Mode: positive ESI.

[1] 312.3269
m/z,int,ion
71.085,2,C5H11+
83.086,4,C6H11+
88.076,12,C4H10NO+
95.086,3,C7H11+
97.101,3,C7H13+
102.091,7,C5H12NO+
109.102,2,C8H13+
116.107,2,C6H14NO+ loss of C14H28
242.248,37,C15H32NO+ loss of C5H10
256.264,7,C16H34NO+ loss of C4H8
310.310,13,
312.326,100,C20H42NO+ (precursor)
Annotation: C20H42NO+; most likely C20H41NO as [M+H]+. No structure assigned. Observed at 17.6 min.
Possible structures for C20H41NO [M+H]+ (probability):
  amylamine-C15:0, CCCCCCCCCCCCCCC(=O)NCCCCC: 0.14
  CCCCCCCCCCCCCCC(=O)NCCC(C)C (in silico): 0.10
  CCCCCCCCCCCCCCC(=O)NCC(C)CC (in silico): 0.06
  not listed: 0.70

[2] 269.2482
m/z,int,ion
69.070,22,C5H9+
79.054,22,C6H7+ loss of C11H26O2
81.070,36,C6H9+ loss of C11H24O2
83.085,50,C6H11+ loss of C11H22O2
93.070,37,C7H9+ loss of C10H24O2
95.086,39,C7H11+ loss of C10H22O2
97.101,35,C7H13+ loss of C10H20O2
107.086,31,C8H11+ loss of C9H22O2
121.101,39,C9H13+ loss of C8H20O2
135.117,37,C10H15+ loss of C7H18O2
149.133,25,
219.211,100,C16H27+ loss of CH6O2
237.222,74,C16H29O+ loss of CH4O
269.248,25,C17H33O2+ (precursor)
Annotation: Composition C17H33O2+; not identified further. Class: Fatty Acyls. May be an in-source fragment. Observed at 17.9 min.

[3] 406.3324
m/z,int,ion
85.065,14,C5H9O+
94.065,5,C6H8N+
152.143,8,C10H18N+
164.144,8,C11H18N+
220.170,47,C14H22NO+ loss of C11H22O2
252.196,9,C15H26NO2+ loss of C10H18O
290.248,23,C19H32NO+ loss of C6H12O2
322.274,52,C20H36NO2+ loss of C5H8O
404.315,3,
406.331,100,C25H44NO3+ (precursor)
Annotation: Composition C25H44NO3+; not identified further. Observed at 18.0 min.

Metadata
Organism or sample type: Vibrio
Mass spectrometer: impact II
Medium: agar
Extract: Wet
Strain: Cn-5-10
Dataset: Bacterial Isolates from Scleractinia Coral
